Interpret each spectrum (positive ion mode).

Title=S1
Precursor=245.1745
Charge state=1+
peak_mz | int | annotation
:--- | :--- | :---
86.0933 | 10 | 
107.0855 | 11 | C8H11+ (C5H14O4 lost)
121.1004 | 17 | C9H13+ (C4H12O4 lost)
122.1060 | 10 | 
139.0743 | 19 | 
163.1481 | 49 | C12H19+ (CH6O4 lost)
164.1532 | 18 | 
209.1528 | 100 | C13H21O2+ (2 H2O lost)
227.1647 | 40 | C13H23O3+ (H2O lost)
245.1758 | 25 | C13H25O4+ precursor
END
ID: The ion is C13H25O4+. RT = 167 s

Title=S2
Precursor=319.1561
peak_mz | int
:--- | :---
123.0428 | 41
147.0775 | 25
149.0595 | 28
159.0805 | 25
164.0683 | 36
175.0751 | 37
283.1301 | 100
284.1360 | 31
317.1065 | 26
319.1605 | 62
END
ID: No confident match or formula. RT = 175 s

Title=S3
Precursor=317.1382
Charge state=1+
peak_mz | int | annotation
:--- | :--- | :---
107.0496 | 13 | C7H7O+
133.0640 | 36 | C9H9O+ (C9H12O4 lost)
145.0646 | 10 | C10H9O+ (C8H12O4 lost)
161.0593 | 9 | C10H9O2+ (C8H12O3 lost)
187.0758 | 10 | C12H11O2+ (C6H10O3 lost)
205.0873 | 9 | 
239.1060 | 11 | C16H15O2+ (C2H6O3 lost)
263.1068 | 10 | C18H15O2+ (3 H2O lost)
281.1167 | 100 | C18H17O3+ (2 H2O lost)
282.1214 | 18 | 
END
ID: Ion C18H21O5+, likely [M+H]+ of C18H20O5; structure open. RT = 189 s

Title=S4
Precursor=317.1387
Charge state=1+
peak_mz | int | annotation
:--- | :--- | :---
107.0483 | 14 | C7H7O+
133.0650 | 49 | C9H9O+ (C9H12O4 lost)
145.0648 | 9 | C10H9O+ (C8H12O4 lost)
161.0594 | 12 | C10H9O2+ (C8H12O3 lost)
187.0754 | 10 | C12H11O2+ (C6H10O3 lost)
205.0850 | 11 | C12H13O3+ (C6H8O2 lost)
239.1067 | 6 | C16H15O2+ (C2H6O3 lost)
263.1072 | 11 | C18H15O2+ (3 H2O lost)
281.1172 | 100 | C18H17O3+ (2 H2O lost)
282.1198 | 18 | 
END
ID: Ion C18H21O5+, likely [M+H]+ of C18H20O5; structure open. RT = 190 s

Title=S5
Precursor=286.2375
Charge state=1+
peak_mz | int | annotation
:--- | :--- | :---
79.0532 | 3 | 
168.1334 | 2 | 
184.1713 | 2 | 
250.1326 | 2 | 
250.2164 | 2 | C16H28NO+ (2 H2O lost)
259.1359 | 2 | 
268.2261 | 33 | C16H30NO2+ (H2O lost)
269.2278 | 4 | 
273.1154 | 2 | 
286.2388 | 100 | C16H32NO3+ precursor
END
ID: The ion is C16H32NO3+. RT = 202 s

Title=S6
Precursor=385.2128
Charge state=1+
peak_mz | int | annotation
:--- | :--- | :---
121.0639 | 7 | C8H9O+
149.0590 | 12 | C9H9O2+
220.1328 | 46 | C13H18NO2+ (C9H11NO2 lost)
221.1333 | 5 | 
237.1597 | 40 | C13H21N2O2+ (C9H8O2 lost)
238.1652 | 4 | 
369.2034 | 3 | 
383.2093 | 11 | 
383.2429 | 5 | 
385.2118 | 100 | C22H29N2O4+ precursor
END
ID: The ion is C22H29N2O4+. RT = 208 s

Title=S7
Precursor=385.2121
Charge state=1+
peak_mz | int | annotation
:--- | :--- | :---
121.0649 | 8 | C8H9O+
149.0605 | 11 | C9H9O2+
219.1496 | 2 | C13H19N2O+ (C9H10O3 lost)
220.1333 | 41 | C13H18NO2+ (C9H11NO2 lost)
221.1380 | 4 | 
237.1595 | 32 | C13H21N2O2+ (C9H8O2 lost)
238.1612 | 5 | 
383.1731 | 2 | 
383.2018 | 5 | 
385.2118 | 100 | C22H29N2O4+ precursor
END
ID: The ion is C22H29N2O4+. RT = 209 s

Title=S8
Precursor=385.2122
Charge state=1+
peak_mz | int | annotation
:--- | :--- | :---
121.0642 | 8 | C8H9O+
149.0593 | 14 | C9H9O2+
219.1490 | 2 | C13H19N2O+ (C9H10O3 lost)
220.1335 | 34 | C13H18NO2+ (C9H11NO2 lost)
221.1361 | 4 | 
237.1597 | 39 | C13H21N2O2+ (C9H8O2 lost)
238.1626 | 5 | 
383.2021 | 7 | 
383.2565 | 2 | 
385.2125 | 100 | C22H29N2O4+ precursor
END
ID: The ion is C22H29N2O4+. RT = 211 s

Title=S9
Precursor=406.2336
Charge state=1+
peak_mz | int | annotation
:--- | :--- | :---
86.0967 | 21 | C5H12N+
112.1122 | 13 | C7H14N+
169.1336 | 38 | C9H17N2O+
197.1295 | 12 | 
213.1596 | 100 | C11H21N2O2+ (C10H11NO3 lost)
214.1657 | 17 | 
241.1552 | 89 | C12H21N2O3+ (C9H11NO2 lost)
279.1707 | 13 | C15H23N2O3+ (C6H9NO2 lost)
404.2411 | 11 | 
406.2315 | 55 | C21H32N3O5+ precursor
END
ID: Ion C21H32N3O5+, likely [M+H]+ of C21H31N3O5; structure open. RT = 213 s

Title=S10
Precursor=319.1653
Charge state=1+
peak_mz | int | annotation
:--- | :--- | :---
148.0759 | 100 | C9H10NO+ (C8H13NO3 lost)
166.0860 | 78 | C9H12NO2+ (C8H11NO2 lost)
167.0892 | 14 | 
176.0719 | 14 | 
194.0809 | 89 | C10H12NO3+ (C7H11NO lost)
273.1597 | 27 | C16H21N2O2+ (CH2O2 lost)
291.1696 | 30 | C16H23N2O3+ (CO lost)
301.1532 | 79 | 
302.1568 | 18 | 
319.1655 | 94 | C17H23N2O4+ precursor
END
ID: Ion C17H23N2O4+, likely [M+H]+ of C17H22N2O4; structure open. RT = 219 s

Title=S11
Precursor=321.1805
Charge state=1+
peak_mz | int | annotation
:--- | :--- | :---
136.0752 | 38 | C8H10NO+ (C9H15NO3 lost)
148.0766 | 40 | C9H10NO+ (C8H15NO3 lost)
150.0915 | 46 | C9H12NO+ (C8H13NO3 lost)
166.0872 | 29 | C9H12NO2+ (C8H13NO2 lost)
168.1023 | 71 | C9H14NO2+ (C8H11NO2 lost)
178.0868 | 48 | C10H12NO2+ (C7H13NO2 lost)
194.0830 | 26 | 
196.0970 | 44 | C10H14NO3+ (C7H11NO lost)
303.1690 | 55 | C17H23N2O3+ (H2O lost)
321.1792 | 100 | C17H25N2O4+ precursor
END
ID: Ion C17H25N2O4+, likely [M+H]+ of C17H24N2O4; structure open. RT = 222 s

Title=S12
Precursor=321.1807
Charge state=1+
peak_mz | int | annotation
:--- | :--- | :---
126.0913 | 26 | C7H12NO+ (C10H13NO3 lost)
150.0919 | 22 | C9H12NO+ (C8H13NO3 lost)
166.0872 | 16 | C9H12NO2+ (C8H13NO2 lost)
168.1026 | 52 | C9H14NO2+ (C8H11NO2 lost)
178.0867 | 25 | C10H12NO2+ (C7H13NO2 lost)
196.0974 | 31 | C10H14NO3+ (C7H11NO lost)
293.1856 | 38 | C16H25N2O3+ (CO lost)
303.1694 | 56 | C17H23N2O3+ (H2O lost)
304.1738 | 15 | 
321.1809 | 100 | C17H25N2O4+ precursor
END
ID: Ion C17H25N2O4+, likely [M+H]+ of C17H24N2O4; structure open. RT = 224 s

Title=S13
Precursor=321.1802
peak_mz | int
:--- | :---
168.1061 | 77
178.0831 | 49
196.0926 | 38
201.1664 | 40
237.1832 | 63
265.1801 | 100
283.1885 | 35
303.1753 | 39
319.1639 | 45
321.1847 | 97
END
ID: No confident match or formula. RT = 229 s

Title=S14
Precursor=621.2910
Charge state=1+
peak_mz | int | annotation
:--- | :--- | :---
166.0869 | 21 | C9H12NO2+
311.1420 | 38 | 
313.1513 | 25 | C13H21N4O5+
337.1168 | 22 | C19H17N2O4+
339.1342 | 38 | C19H19N2O4+
436.2259 | 35 | C30H30NO2+ (C3H11N3O6 lost)
452.2152 | 30 | C22H32N2O8+•
577.3038 | 36 | C32H41N4O6+ (CO2 lost)
603.2787 | 47 | C33H39N4O7+ (H2O lost)
621.2928 | 100 | 
END
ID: Ion C33H41N4O8+, likely [M+H]+ of C33H40N4O8; structure open. RT = 231 s

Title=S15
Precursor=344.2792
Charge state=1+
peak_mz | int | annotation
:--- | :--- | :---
82.0641 | 10 | C5H8N+
123.1173 | 8 | C9H15+
278.2484 | 12 | C18H32NO+ (CH6O3 lost)
279.2527 | 9 | 
283.0663 | 8 | 
290.2436 | 10 | 
308.2593 | 100 | C19H34NO2+ (2 H2O lost)
309.2609 | 17 | 
326.2697 | 25 | C19H36NO3+ (H2O lost)
327.2729 | 12 | 
END
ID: The ion is C19H38NO4+. RT = 240 s

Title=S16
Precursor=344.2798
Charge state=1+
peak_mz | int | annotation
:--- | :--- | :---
82.0645 | 12 | C5H8N+
107.0854 | 7 | C8H11+
119.0856 | 14 | C9H11+
127.1118 | 15 | C8H15O+
278.2471 | 12 | C18H32NO+ (CH6O3 lost)
290.2511 | 10 | 
308.2583 | 100 | C19H34NO2+ (2 H2O lost)
309.2595 | 18 | 
326.2687 | 36 | C19H36NO3+ (H2O lost)
327.2702 | 15 | 
END
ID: The ion is C19H38NO4+. RT = 243 s

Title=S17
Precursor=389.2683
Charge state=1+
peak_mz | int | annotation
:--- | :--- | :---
159.1174 | 6 | C12H15+
171.1177 | 6 | C13H15+
183.1160 | 6 | C14H15+
197.1325 | 6 | C15H17+ (C9H20O4 lost)
335.2363 | 10 | C24H31O+ (3 H2O lost)
353.2466 | 70 | C24H33O2+ (2 H2O lost)
354.2517 | 14 | 
371.2573 | 100 | C24H35O3+ (H2O lost)
372.2609 | 20 | 
389.2673 | 47 | C24H37O4+ precursor
END
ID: The ion is C24H37O4+. Likely class: Steroids and steroid derivatives. RT = 250 s

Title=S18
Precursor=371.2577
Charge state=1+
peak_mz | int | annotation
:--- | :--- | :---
133.1020 | 8 | C10H13+
147.1176 | 11 | C11H15+
159.1161 | 9 | C12H15+
197.1312 | 12 | 
335.2292 | 11 | 
351.1784 | 12 | 
353.2473 | 71 | C24H33O2+ (H2O lost)
354.2515 | 25 | 
355.2637 | 13 | 
371.2578 | 100 | C24H35O3+ precursor
END
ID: The ion is C24H35O3+. RT = 250 s

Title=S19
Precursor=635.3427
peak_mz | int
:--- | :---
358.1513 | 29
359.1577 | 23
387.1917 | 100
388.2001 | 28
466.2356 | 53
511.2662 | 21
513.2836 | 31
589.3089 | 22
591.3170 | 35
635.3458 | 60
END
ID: Not annotated. RT = 258 s

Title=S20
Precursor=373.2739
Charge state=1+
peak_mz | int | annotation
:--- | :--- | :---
119.0884 | 8 | 
157.1020 | 12 | C12H13+
159.1183 | 9 | 
199.1494 | 11 | 
213.1619 | 20 | 
355.2636 | 100 | C24H35O2+ (H2O lost)
356.2659 | 17 | 
371.1855 | 9 | 
371.2607 | 10 | 
373.2719 | 51 | C24H37O3+ precursor
END
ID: The ion is C24H37O3+. Likely class: Steroids and steroid derivatives. RT = 261 s

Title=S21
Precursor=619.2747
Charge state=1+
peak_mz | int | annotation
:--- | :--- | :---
122.0598 | 13 | C7H8NO+
140.0711 | 21 | C7H10NO2+
148.0798 | 10 | 
287.1383 | 40 | C16H19N2O3+
289.1555 | 49 | C16H21N2O3+
434.2076 | 17 | C25H28N3O4+ (C8H11NO4 lost)
435.2109 | 17 | C22H31N2O7+ (C11H8N2O lost)
575.2876 | 100 | C32H39N4O6+ (CO2 lost)
576.2877 | 24 | 
619.2742 | 41 | C33H39N4O8+ precursor
END
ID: Ion C33H39N4O8+, likely [M+H]+ of C33H38N4O8; structure open. Likely class: Tetrapyrroles and derivatives. RT = 261 s.
Possible structures for C33H38N4O8 [M+H]+ (probability): C=CC1=C(C)C(Cc2[nH]c(C3c4[nH]c(CC5NC(=O)C(C)=C5CCO)c(C)c4C(=O)C3C(=O)O)c(CCC(=O)O)c2C)NC1=O (in silico) 0.16 | something else 0.84

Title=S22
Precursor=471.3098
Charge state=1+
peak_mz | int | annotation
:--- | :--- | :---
145.1030 | 40 | 
158.1166 | 50 | 
159.1164 | 37 | C12H15+
161.1327 | 73 | C12H17+
173.1307 | 40 | 
223.1337 | 50 | C13H19O3+
407.2994 | 32 | 
425.3035 | 40 | C28H41O3+ (CH2O2 lost)
435.2894 | 42 | C29H39O3+ (2 H2O lost)
453.2996 | 100 | C29H41O4+ (H2O lost)
END
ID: The ion is C29H43O5+. RT = 270 s.
Possible structures for C29H42O5 [M+H]+ (probability): C=C1C(O)C(O)CC2(C)C1CCC1(C)C2C2OC2C23OC(=O)C4(CCC(C)(C)CC42)CCC13C 0.20 | C=C1CCC23CCC4(C)C5(C)CCC6C(C)(CO)C(O)CCC6(C)C5C5OC5C4(OC2=O)C3C1 0.08 | ulmoidol, C=C1C(O)C(O)CC2(C)C1CCC1(C)C2C2OC2C23OC(=O)C4(CCC(C)C(C)C42)CCC13C 0.06 | something else 0.66

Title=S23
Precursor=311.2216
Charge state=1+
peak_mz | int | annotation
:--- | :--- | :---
81.0706 | 18 | C6H9+
149.0619 | 10 | 
167.1030 | 13 | 
203.1281 | 9 | C10H19O4+ (C8H12 lost)
257.1924 | 15 | 
272.1633 | 11 | 
275.1968 | 27 | 
277.1984 | 12 | 
293.2104 | 100 | C18H29O3+ (H2O lost)
294.2112 | 28 | 
END
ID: The ion is C18H31O4+. RT = 277 s

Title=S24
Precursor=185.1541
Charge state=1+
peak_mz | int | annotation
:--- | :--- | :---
87.0421 | 9 | 
90.9430 | 9 | 
93.0671 | 11 | 
109.0983 | 8 | 
111.0795 | 31 | C7H11O+ (C4H10O lost)
125.1279 | 7 | 
129.0874 | 6 | 
149.1288 | 29 | 
167.1436 | 100 | C11H19O+ (H2O lost)
185.1536 | 45 | C11H21O2+ precursor
END
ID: Ion C11H21O2+, likely [M+H]+ of C11H20O2; structure open. RT = 286 s.
Possible structures for C11H20O2 [M+H]+ (probability): CCCCCCC1(C)CCC(=O)O1 0.27 | delta-Undecalactone, CCCCCCC1CCCC(=O)O1 0.13 | 9-Methyldecano-4-lactone, CC(C)CCCCC1CCC(=O)O1 0.05 | gamma-Undecalactone, CCCCCCCC1CCC(=O)O1 0.03 | something else 0.52

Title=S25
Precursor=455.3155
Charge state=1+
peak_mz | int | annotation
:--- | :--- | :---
147.1175 | 10 | C11H15+
159.1171 | 14 | C12H15+
171.1180 | 12 | 
175.1469 | 11 | 
185.1318 | 12 | C14H17+
271.1672 | 18 | 
393.3149 | 15 | C28H41O+ (CH2O3 lost)
437.3046 | 100 | C29H41O3+ (H2O lost)
438.3060 | 17 | 
455.3166 | 29 | C29H43O4+ precursor
END
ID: The ion is C29H43O4+. RT = 295 s

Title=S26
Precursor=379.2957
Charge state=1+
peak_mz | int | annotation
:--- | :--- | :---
147.0805 | 6 | C10H11O+
163.0755 | 4 | C10H11O2+
175.0752 | 6 | C11H11O2+
245.1898 | 6 | C17H25O+ (C5H14N2O2 lost)
273.1837 | 9 | 
290.2099 | 4 | 
344.2568 | 22 | C22H34NO2+ (H2O + NH3 lost)
361.2848 | 56 | C22H37N2O2+ (H2O lost)
362.2870 | 15 | 
379.2952 | 100 | C22H39N2O3+ precursor
END
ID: Tentative composition C22H39N2O3+. RT = 302 s

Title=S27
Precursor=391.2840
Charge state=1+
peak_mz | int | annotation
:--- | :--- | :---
159.1172 | 22 | C12H15+
335.2370 | 12 | 
337.2521 | 18 | C24H33O+ (3 H2O lost)
353.2475 | 35 | 
355.2630 | 100 | C24H35O2+ (2 H2O lost)
356.2669 | 21 | 
371.2553 | 20 | 
373.2727 | 71 | C24H37O3+ (H2O lost)
374.2768 | 20 | 
389.2694 | 27 | 
END
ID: The ion is C24H39O4+. RT = 306 s

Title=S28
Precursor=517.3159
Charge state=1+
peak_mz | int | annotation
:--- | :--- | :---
159.1166 | 19 | C12H15+
161.1320 | 13 | C12H17+
173.1317 | 24 | C13H17+
259.1783 | 13 | 
435.2863 | 13 | 
453.3004 | 27 | C29H41O4+ (CH2O2 + H2O lost)
481.2943 | 17 | C30H41O5+ (2 H2O lost)
499.3042 | 100 | C30H43O6+ (H2O lost)
500.3138 | 25 | C30H44O6+•
515.2800 | 25 | 
END
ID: Ion C30H45O7+, likely [M+H]+ of C30H44O7; structure open. RT = 314 s

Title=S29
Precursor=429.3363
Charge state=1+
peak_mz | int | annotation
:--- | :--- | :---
133.1000 | 26 | 
163.1465 | 23 | 
175.1496 | 21 | 
177.1627 | 28 | 
205.1583 | 69 | C14H21O+
219.1737 | 19 | C15H23O+
221.1897 | 44 | C15H25O+
393.3129 | 20 | 
411.3246 | 41 | C28H43O2+ (H2O lost)
429.3355 | 100 | C28H45O3+ precursor
END
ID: The ion is C28H45O3+. RT = 316 s

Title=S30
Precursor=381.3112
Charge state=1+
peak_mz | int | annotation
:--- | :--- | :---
147.0810 | 9 | C10H11O+
343.2413 | 10 | 
346.2735 | 22 | C22H36NO2+ (H2O + NH3 lost)
361.2793 | 17 | 
363.3007 | 100 | C22H39N2O2+ (H2O lost)
364.3043 | 22 | 
365.3142 | 10 | 
379.2561 | 20 | 
379.2929 | 23 | 
381.3121 | 63 | C22H41N2O3+ precursor
END
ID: The ion is C22H41N2O3+. RT = 320 s

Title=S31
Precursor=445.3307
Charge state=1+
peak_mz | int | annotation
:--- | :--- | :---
97.0638 | 11 | C6H9O+
119.0852 | 13 | C9H11+
159.1165 | 14 | C12H15+
173.1317 | 15 | C13H17+
217.1614 | 15 | 
369.2776 | 19 | C25H37O2+ (C3H8O2 lost)
409.3087 | 13 | C28H41O2+ (2 H2O lost)
427.2461 | 19 | 
427.3189 | 38 | C28H43O3+ (H2O lost)
445.3302 | 100 | C28H45O4+ precursor
END
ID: The ion is C28H45O4+. RT = 323 s

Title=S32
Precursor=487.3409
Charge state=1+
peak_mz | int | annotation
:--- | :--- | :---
149.0968 | 8 | C10H13O+
185.1325 | 9 | C14H17+
187.1482 | 11 | C14H19+
423.3252 | 9 | C29H43O2+ (CH2O2 + H2O lost)
433.3093 | 8 | C30H41O2+ (3 H2O lost)
441.3371 | 24 | C29H45O3+ (CH2O2 lost)
451.3193 | 14 | C30H43O3+ (2 H2O lost)
469.3314 | 14 | C30H45O4+ (H2O lost)
485.3189 | 8 | 
487.3412 | 100 | C30H47O5+ precursor
END
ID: The ion is C30H47O5+. Likely class: Prenol lipids. RT = 326 s

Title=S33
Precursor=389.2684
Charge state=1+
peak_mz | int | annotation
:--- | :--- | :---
133.1020 | 8 | C10H13+
159.1168 | 8 | C12H15+
175.1139 | 9 | 
197.1320 | 8 | C15H17+ (C9H20O4 lost)
335.2360 | 10 | C24H31O+ (3 H2O lost)
343.2646 | 8 | C23H35O2+ (CH2O2 lost)
353.2468 | 40 | C24H33O2+ (2 H2O lost)
354.2508 | 15 | 
371.2591 | 31 | C24H35O3+ (H2O lost)
389.2686 | 100 | C24H37O4+ precursor
END
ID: The ion is C24H37O4+. Likely class: Steroids and steroid derivatives. RT = 327 s.
Possible structures (probability): CC(CCC(=O)O)C1CCC2C3C(O)C(O)C4CC(O)CCC4(C)C3CC(O)C12C as [M+H-2H2O]+ 0.10 | 3,12-Diketocholanic acid, CC(CCC(=O)O)C1CCC2C3CCC4CC(=O)CCC4(C)C3CC(=O)C12C as [M+H]+ 0.08 | 3,11-Dioxo-5beta-cholan-24-oic Acid, CC(CCC(=O)O)C1CCC2C3CCC4CC(=O)CCC4(C)C3C(=O)CC12C as [M+H]+ 0.04 | something else 0.78

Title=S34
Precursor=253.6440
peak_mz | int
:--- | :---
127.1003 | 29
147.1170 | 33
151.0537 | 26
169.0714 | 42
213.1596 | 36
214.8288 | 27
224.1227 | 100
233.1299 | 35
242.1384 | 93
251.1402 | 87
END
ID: Not annotated. RT = 333 s

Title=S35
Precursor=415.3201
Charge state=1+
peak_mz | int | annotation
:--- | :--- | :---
135.1175 | 10 | C10H15+
147.1190 | 14 | 
213.1632 | 12 | C16H21+
227.1780 | 14 | 
357.2791 | 14 | C24H37O2+ (C3H6O lost)
395.2971 | 19 | 
397.3101 | 100 | C27H41O2+ (H2O lost)
398.3154 | 20 | 
413.3025 | 44 | 
415.3212 | 92 | C27H43O3+ precursor
END
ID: The ion is C27H43O3+. Likely class: Steroids and steroid derivatives. RT = 343 s

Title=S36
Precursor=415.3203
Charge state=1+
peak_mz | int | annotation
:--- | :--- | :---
133.0996 | 12 | 
147.1172 | 13 | C11H15+
159.1177 | 15 | C12H15+
357.2782 | 43 | C24H37O2+ (C3H6O lost)
395.2818 | 12 | 
397.3096 | 100 | C27H41O2+ (H2O lost)
398.3117 | 27 | 
413.2237 | 11 | 
413.3078 | 46 | 
415.3185 | 61 | C27H43O3+ precursor
END
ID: The ion is C27H43O3+. Likely class: Steroids and steroid derivatives. RT = 344 s

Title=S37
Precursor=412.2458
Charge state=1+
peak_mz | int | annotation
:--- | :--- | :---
151.1118 | 8 | C10H15O+
163.1549 | 7 | 
271.2272 | 100 | C16H31O3+ (C2H8NO4P lost)
272.2291 | 14 | 
394.2365 | 23 | C18H37NO6P+ (H2O lost)
395.2981 | 21 | 
397.3072 | 14 | 
410.2579 | 27 | 
410.3002 | 11 | 
412.2477 | 66 | C18H39NO7P+ precursor
END
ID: Fragments are those of a lysophosphatidylethanolamine. Mass fits LPE 13:0, C18H38NO7P, as [M+H]+. RT = 360 s

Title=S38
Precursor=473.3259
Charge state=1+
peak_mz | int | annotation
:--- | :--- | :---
121.1025 | 18 | 
163.1482 | 16 | C12H19+
177.1638 | 52 | C13H21+
203.1794 | 17 | C15H23+
427.3206 | 22 | C28H43O3+ (CH2O2 lost)
453.3363 | 53 | 
455.3149 | 100 | C29H43O4+ (H2O lost)
456.3187 | 21 | 
471.3461 | 75 | 
473.3251 | 72 | C29H45O5+ precursor
END
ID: The ion is C29H45O5+. RT = 361 s

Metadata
Organism or sample type: Mus musculus
Acquired on: maXis
Sample metadata: method: reverse phase C18, ESI positive, maXis Impact HD; material: feces; health: no IgA; treatment: normal chow diet; antibiotics: none; strain: FVB; extract: ethanol-water (9:1); time: 4 months
Title: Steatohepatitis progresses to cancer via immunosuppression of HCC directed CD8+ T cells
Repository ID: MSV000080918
